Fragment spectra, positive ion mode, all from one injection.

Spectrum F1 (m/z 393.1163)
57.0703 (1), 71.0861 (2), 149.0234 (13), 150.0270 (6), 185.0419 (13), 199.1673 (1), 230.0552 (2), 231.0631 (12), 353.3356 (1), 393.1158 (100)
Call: Ion C17H22NaO9+, likely [M+Na]+ of C17H22O9; structure open. Eluted at 120 s.
Assigned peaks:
393.1158 C17H22NaO9+ precursor
231.0631 C11H12NaO4+
230.0552 C11H11NaO4+•
185.0419 C6H10NaO5+
149.0234 C8H5O3+
71.0861 C5H11+
57.0703 C4H9+

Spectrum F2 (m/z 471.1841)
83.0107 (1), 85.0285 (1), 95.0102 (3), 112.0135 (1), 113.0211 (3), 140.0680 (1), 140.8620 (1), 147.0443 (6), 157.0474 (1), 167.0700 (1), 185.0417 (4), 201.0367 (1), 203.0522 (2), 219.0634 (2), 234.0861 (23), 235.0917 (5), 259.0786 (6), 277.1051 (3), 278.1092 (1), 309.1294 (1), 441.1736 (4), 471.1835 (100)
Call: Ion C20H32NaO11+, likely [M+Na]+ of C20H32O11; structure open. Eluted at 121 s.
Assigned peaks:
471.1835 C20H32NaO11+ precursor
441.1736 C19H30NaO10+ (CH2O lost)
277.1051 C13H18NaO5+
259.0786 C9H16NaO7+
234.0861 C11H15NaO4+•
219.0634 C10H12NaO4+
203.0522 C6H12NaO6+
201.0367 C6H10NaO6+
185.0417 C6H10NaO5+
147.0443 C9H7O2+
113.0211 C3H6NaO3+
95.0102 C3H4NaO2+
Candidates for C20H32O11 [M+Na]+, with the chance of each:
COc1cc(CCCO)cc(OC)c1OC(CO)COC1OC(CO)C(O)C(O)C1O (in silico), p=0.19
COc1cc(OC(CO)COC2OC(CO)C(O)C(O)C2O)c(OC)cc1CCCO, p=0.13
other, p=0.68

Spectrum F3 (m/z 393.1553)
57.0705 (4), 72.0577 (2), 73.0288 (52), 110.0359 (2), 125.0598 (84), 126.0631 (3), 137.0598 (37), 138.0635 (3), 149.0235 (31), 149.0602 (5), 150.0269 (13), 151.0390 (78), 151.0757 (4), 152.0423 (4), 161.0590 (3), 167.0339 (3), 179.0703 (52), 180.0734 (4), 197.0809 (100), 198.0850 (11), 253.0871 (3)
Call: The ion is C20H25O8+. Eluted at 127 s.
Assigned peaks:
197.0809 C10H13O4+
179.0703 C10H11O3+
151.0390 C8H7O3+
149.0602 C9H9O2+
149.0235 C8H5O3+
137.0598 C8H9O2+
125.0598 C7H9O2+
73.0288 C3H5O2+
57.0705 C4H9+

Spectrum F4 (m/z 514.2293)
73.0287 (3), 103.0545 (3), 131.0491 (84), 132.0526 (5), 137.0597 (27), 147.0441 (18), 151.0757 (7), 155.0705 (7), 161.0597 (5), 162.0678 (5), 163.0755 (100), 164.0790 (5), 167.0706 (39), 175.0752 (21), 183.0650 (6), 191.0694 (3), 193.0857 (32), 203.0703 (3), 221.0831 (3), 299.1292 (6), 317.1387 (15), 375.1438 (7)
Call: Ion C24H36NO11+, likely [M+NH4]+ of C24H32O11; structure open. Class: Lignan glycosides. Eluted at 128 s.
Assigned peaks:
317.1387 C18H21O5+
193.0857 C11H13O3+
183.0650 C9H11O4+
175.0752 C11H11O2+
167.0706 C9H11O3+
163.0755 C10H11O2+
161.0597 C10H9O2+
155.0705 C8H11O3+
151.0757 C9H11O2+
147.0441 C9H7O2+
137.0597 C8H9O2+
131.0491 C9H7O+

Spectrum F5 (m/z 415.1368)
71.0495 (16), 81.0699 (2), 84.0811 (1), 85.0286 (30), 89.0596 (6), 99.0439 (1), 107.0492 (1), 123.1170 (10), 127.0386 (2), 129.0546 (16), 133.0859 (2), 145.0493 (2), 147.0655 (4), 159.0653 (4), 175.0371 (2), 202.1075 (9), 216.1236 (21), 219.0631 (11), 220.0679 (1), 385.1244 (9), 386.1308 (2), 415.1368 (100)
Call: The ion is C20H24NaO8+. Another ion of the same compound would help confirm this. Eluted at 129 s.
Assigned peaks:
415.1368 C20H24NaO8+ precursor
385.1244 C19H22NaO7+ (CH2O lost)
219.0631 C10H12NaO4+
175.0371 C8H8NaO3+
159.0653 C7H11O4+
147.0655 C6H11O4+
145.0493 C6H9O4+
133.0859 C6H13O3+
129.0546 C6H9O3+
127.0386 C6H7O3+
123.1170 C9H15+
107.0492 C7H7O+
99.0439 C5H7O2+
89.0596 C4H9O2+
85.0286 C4H5O2+
81.0699 C6H9+
71.0495 C4H7O+

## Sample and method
MS platform: Q Exactive
Preparation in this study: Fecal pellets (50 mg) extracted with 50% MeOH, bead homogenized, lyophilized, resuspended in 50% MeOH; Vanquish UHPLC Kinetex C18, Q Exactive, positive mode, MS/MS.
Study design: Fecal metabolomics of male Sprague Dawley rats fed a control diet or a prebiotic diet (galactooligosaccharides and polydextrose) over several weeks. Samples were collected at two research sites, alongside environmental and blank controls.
Run details: run type: medium control; material: bedding
Data set: ONR RatStudy
Repository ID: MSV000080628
